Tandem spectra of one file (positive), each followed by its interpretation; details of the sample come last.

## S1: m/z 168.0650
41.0371[7]
50.0140[1]
51.0228[15] [C4H3+]
53.0379[7] [C4H5+]
55.0179[12] [C3H3O+]
65.0387[19] [C5H5+]
70.9790[2]
72.0445[3]
77.0386[100] [C6H5+]
78.0459[5]
79.0545[12] [C6H7+]
91.0545[15] [C7H7+]
94.0656[4]
104.0507[2]
107.0491[36] [C7H7O+]
119.0481[6]
132.0432[4] [C8H6NO+]
133.0503[4]
-> The ion is C8H10NO3+. Elutes at 2.5 min.

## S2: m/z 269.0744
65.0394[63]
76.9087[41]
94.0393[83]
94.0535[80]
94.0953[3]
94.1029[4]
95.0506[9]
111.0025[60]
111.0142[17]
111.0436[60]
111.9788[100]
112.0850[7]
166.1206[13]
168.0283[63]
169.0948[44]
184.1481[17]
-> Unknown. Elutes at 2.5 min.

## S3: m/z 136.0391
41.0250[1]
52.0175[1]
53.0384[2]
62.9817[3]
63.0225[3]
64.0303[7]
65.0385[25] [C5H5+]
90.0326[2]
91.0415[26] [C6H5N+•]
92.0278[2]
93.0336[6] [C6H5O+]
119.0035[1]
119.0362[100] [C7H5NO+•]
121.0865[1]
-> The ion is C7H6NO2+. Elutes at 2.5 min.

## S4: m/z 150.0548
55.0179[2]
56.0125[2]
67.0543[3] [C5H7+]
77.0384[14] [C6H5+]
79.0541[4] [C6H7+]
80.0495[4] [C5H6N+]
94.0650[12] [C6H8N+]
95.0487[13] [C6H7O+]
104.0495[21] [C7H6N+]
105.0573[3]
106.0421[2]
107.0488[16] [C7H7O+]
122.0596[12] [C7H8NO+]
123.0439[5]
132.0444[15] [C8H6NO+]
133.0522[81] [C8H7NO+•]
133.1103[2]
150.0554[100] [C8H8NO2+ precursor]
-> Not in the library, but it fragments like Jineol (Oc1cnc2c(O)cccc2c1) offset by -12.0000 = -C. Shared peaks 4, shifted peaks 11. Likely C8H7NO2, observed as [M+H]+. The scaffold is a hypothesis. Elutes at 2.4 min.

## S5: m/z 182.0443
65.0386[14] [C5H5+]
90.0335[2]
91.0416[2]
93.0336[16] [C6H5O+]
118.0277[1]
119.0363[100] [C7H5NO+•]
120.0435[3]
135.0307[1]
136.0391[11] [C7H6NO2+]
-> Ion C8H8NO4+, likely [M+H]+ of C8H7NO4; structure open. Elutes at 2.5 min.
Candidates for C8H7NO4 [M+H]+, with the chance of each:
  14% 2-hydroxyimino-2-(2-hydroxyphenyl)acetic acid, O=C(O)C(=NO)c1ccccc1O
  5% 2-hydroxyimino-2-(4-hydroxyphenyl)acetic acid, O=C(O)C(=NO)c1ccc(O)cc1 (in silico)
  81% something else

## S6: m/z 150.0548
55.0178[1]
67.0538[1] [C5H7+]
77.0384[9] [C6H5+]
79.0540[4] [C6H7+]
80.0498[1] [C5H6N+]
94.0646[5] [C6H8N+]
95.0484[9] [C6H7O+]
104.0489[9] [C7H6N+]
105.0337[1] [C7H5O+]
105.0565[1]
107.0489[14] [C7H7O+]
121.0281[1]
122.0596[6] [C7H8NO+]
123.0433[6]
132.0444[9] [C8H6NO+]
133.0521[62] [C8H7NO+•]
150.0550[100] [C8H8NO2+ precursor]
-> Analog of Jineol (Oc1cnc2c(O)cccc2c1); mass difference -12.0000, -C. (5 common, 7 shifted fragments) So [M+H]+ of C8H7NO2. The scaffold is a hypothesis. Elutes at 2.5 min.

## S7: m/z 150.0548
55.0182[2]
67.0537[2]
77.0382[7] [C6H5+]
78.0464[1]
79.0539[5] [C6H7+]
80.0494[1]
93.0333[1]
94.0644[9] [C6H8N+]
95.0485[11] [C6H7O+]
104.0487[11] [C7H6N+]
105.0560[2]
107.0485[14] [C7H7O+]
121.0285[1]
122.0597[8] [C7H8NO+]
123.0442[4] [C7H7O2+]
132.0440[12] [C8H6NO+]
133.0516[71] [C8H7NO+•]
150.0548[100] [C8H8NO2+ precursor]
-> The ion is C8H8NO2+. Elutes at 2.5 min.

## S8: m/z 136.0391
44.9908[1]
63.0224[1]
64.0305[1]
65.0385[16] [C5H5+]
88.0120[2]
90.0321[3]
91.0420[1]
93.0334[14] [C6H5O+]
108.0527[2]
119.0362[100] [C7H5NO+•]
119.0939[2]
136.0391[15] [C7H6NO2+ precursor]
-> The ion is C7H6NO2+. Elutes at 2.5 min.

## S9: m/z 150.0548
42.0331[2]
55.0177[3]
67.0538[5] [C5H7+]
77.0386[43] [C6H5+]
78.0462[10]
79.0413[3]
79.0539[5] [C6H7+]
94.0652[4] [C6H8N+]
95.0490[21] [C6H7O+]
104.0490[17] [C7H6N+]
105.0334[7] [C7H5O+]
105.0570[21] [C7H7N+•]
106.0409[9]
107.0489[44] [C7H7O+]
122.0592[3] [C7H8NO+]
132.0439[18] [C8H6NO+]
133.0520[100] [C8H7NO+•]
150.0547[7] [C8H8NO2+ precursor]
-> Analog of Jineol (Oc1cnc2c(O)cccc2c1); mass difference -12.0000, -C. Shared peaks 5, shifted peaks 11. Formula C8H7NO2, [M+H]+. Treat the relationship as a lead only. Elutes at 2.5 min.

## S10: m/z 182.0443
65.0385[12] [C5H5+]
90.0330[2]
91.0410[2]
93.0333[14] [C6H5O+]
119.0362[100] [C7H5NO+•]
120.0438[3]
135.0313[1]
136.0391[8] [C7H6NO2+]
-> Ion C8H8NO4+, likely [M+H]+ of C8H7NO4; structure open. Elutes at 2.5 min.
Candidates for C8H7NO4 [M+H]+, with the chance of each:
  14% 2-hydroxyimino-2-(2-hydroxyphenyl)acetic acid, O=C(O)C(=NO)c1ccccc1O
  5% 2-hydroxyimino-2-(4-hydroxyphenyl)acetic acid, O=C(O)C(=NO)c1ccc(O)cc1 (in silico)
  81% something else

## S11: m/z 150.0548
55.0174[3]
65.0383[3] [C5H5+]
67.0538[7] [C5H7+]
77.0383[38] [C6H5+]
78.0458[9]
79.0415[3]
79.0538[4] [C6H7+]
94.0649[5] [C6H8N+]
95.0489[21] [C6H7O+]
104.0488[27] [C7H6N+]
105.0333[6] [C7H5O+]
105.0570[21] [C7H7N+•]
106.0414[10]
107.0490[49] [C7H7O+]
123.0439[3]
132.0437[13] [C8H6NO+]
133.0518[100] [C8H7NO+•]
150.0547[6] [C8H8NO2+ precursor]
-> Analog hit: Jineol | Oc1cnc2c(O)cccc2c1 | [M+H]+ | delta -12.0000 | -C. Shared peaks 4, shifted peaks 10. Formula C8H7NO2, [M+H]+. The scaffold is a hypothesis. Elutes at 2.5 min.

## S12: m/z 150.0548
65.0385[5] [C5H5+]
67.0543[7] [C5H7+]
77.0387[46] [C6H5+]
78.0335[6] [C5H4N+]
78.0465[14]
79.0544[5] [C6H7+]
80.0496[5]
94.0649[9] [C6H8N+]
95.0488[19] [C6H7O+]
104.0492[22] [C7H6N+]
105.0334[11] [C7H5O+]
105.0572[22] [C7H7N+•]
106.0414[12]
107.0489[43] [C7H7O+]
123.0436[4]
132.0442[16] [C8H6NO+]
133.0520[100] [C8H7NO+•]
150.0556[7] [C8H8NO2+ precursor]
-> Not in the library, but it fragments like Jineol (Oc1cnc2c(O)cccc2c1) offset by -12.0000 = -C. 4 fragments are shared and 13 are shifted. Formula C8H7NO2, [M+H]+. The formula is firmer than the structure. Elutes at 2.4 min.

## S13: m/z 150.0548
41.0381[3]
50.0148[4]
51.0228[28] [C4H3+]
52.0306[16]
55.0179[5] [C3H3O+]
65.0384[4] [C5H5+]
67.0544[2]
77.0387[100] [C6H5+]
78.0343[5] [C5H4N+]
78.0464[42] [C6H6+•]
79.0415[10]
79.0529[6]
104.0492[30] [C7H6N+]
105.0336[20] [C7H5O+]
105.0561[4]
106.0412[3]
107.0488[10] [C7H7O+]
132.0440[4]
-> The ion is C8H8NO2+. Elutes at 2.4 min.

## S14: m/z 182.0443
41.0256[2]
53.0017[1]
55.0180[1]
63.0229[7] [C5H3+]
64.0307[22] [C5H4+•]
65.0257[4]
65.0386[24] [C5H5+]
90.0332[4] [C6H4N+]
91.0418[48] [C6H5N+•]
91.0905[1]
92.0256[4]
93.0330[1]
104.0124[1]
119.0363[100] [C7H5NO+•]
120.0442[1]
-> Ion formula probably C8H8NO4+. Elutes at 2.5 min.

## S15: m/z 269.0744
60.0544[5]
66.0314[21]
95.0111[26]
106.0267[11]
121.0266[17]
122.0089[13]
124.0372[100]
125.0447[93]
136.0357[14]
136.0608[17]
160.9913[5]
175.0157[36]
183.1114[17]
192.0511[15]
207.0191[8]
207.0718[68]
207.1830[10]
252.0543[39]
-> No confident match or formula. Elutes at 2.5 min.

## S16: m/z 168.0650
70.0657[2]
77.0391[2]
82.9810[2]
91.0552[2]
94.0658[2]
95.0488[4]
104.0489[2]
107.0490[100] [C7H7O+]
107.1030[2]
108.0440[3]
110.9942[2]
119.0491[12]
122.0595[5] [C7H8NO+]
133.0515[3]
135.0433[4]
150.0549[16] [C8H8NO2+]
151.0958[2]
168.0651[6] [C8H10NO3+ precursor]
-> Ion C8H10NO3+, likely [M+H]+ of C8H9NO3; structure open. Elutes at 2.5 min.
Candidates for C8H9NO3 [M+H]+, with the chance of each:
  18% 1-aci-nitro-2-(4-hydroxyphenyl)ethane, [O-][N+](O)=CCc1ccc(O)cc1
  82% something else

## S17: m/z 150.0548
41.0377[2]
51.0227[33] [C4H3+]
52.0303[11]
53.0379[3]
55.0172[5] [C3H3O+]
63.0224[2]
65.0385[4]
77.0385[100] [C6H5+]
77.0822[2]
78.0463[42] [C6H6+•]
79.0413[7]
79.0529[4]
104.0490[27] [C7H6N+]
105.0334[16] [C7H5O+]
105.0553[3]
106.0410[2]
107.0484[11] [C7H7O+]
132.0437[6] [C8H6NO+]
-> The ion is C8H8NO2+. Elutes at 2.5 min.

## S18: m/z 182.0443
65.0385[16] [C5H5+]
90.0338[4]
91.0419[3]
92.0485[2]
93.0335[13] [C6H5O+]
108.0440[1]
109.0277[2]
118.0288[1]
119.0364[100] [C7H5NO+•]
119.0923[2]
120.0443[5] [C7H6NO+]
136.0392[10] [C7H6NO2+]
-> Ion C8H8NO4+, likely [M+H]+ of C8H7NO4; structure open. Elutes at 2.5 min.
Candidates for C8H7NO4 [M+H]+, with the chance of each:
  14% 2-hydroxyimino-2-(2-hydroxyphenyl)acetic acid, O=C(O)C(=NO)c1ccccc1O
  5% 2-hydroxyimino-2-(4-hydroxyphenyl)acetic acid, O=C(O)C(=NO)c1ccc(O)cc1 (in silico)
  81% something else

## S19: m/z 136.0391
52.0174[9] [C3H2N+]
53.0012[8] [C3HO+]
53.0382[3]
55.0163[3]
56.9640[3]
63.0227[100] [C5H3+]
64.0306[53] [C5H4+•]
65.0249[18] [C4H3N+•]
65.0373[9]
68.0232[3]
75.0104[7]
76.0173[7]
77.0377[4] [C6H5+]
90.0333[16] [C6H4N+]
91.0413[18] [C6H5N+•]
92.0247[12] [C6H4O+•]
119.0375[4]
132.0434[4]
-> The ion is C7H6NO2+. Elutes at 2.5 min.

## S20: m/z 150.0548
50.0143[2]
51.0226[29] [C4H3+]
52.0304[11]
53.0379[4] [C4H5+]
55.0176[4] [C3H3O+]
65.0381[3]
76.0301[2]
77.0386[100] [C6H5+]
78.0336[6] [C5H4N+]
78.0462[27] [C6H6+•]
79.0417[5]
79.0530[4]
104.0491[25] [C7H6N+]
105.0331[10] [C7H5O+]
105.0563[4]
107.0489[8] [C7H7O+]
132.0443[4]
133.0512[3]
-> The ion is C8H8NO2+. Elutes at 2.5 min.

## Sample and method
Organism or sample type: Aspergillus section Flavi
Instrument: Agilent Quadrupole Time-of-Flight LC/MS
Time: 7 days
Extract: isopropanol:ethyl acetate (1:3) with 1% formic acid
Material: agar culture plugs
Medium: Czapek yeast agar (CYA)
Title: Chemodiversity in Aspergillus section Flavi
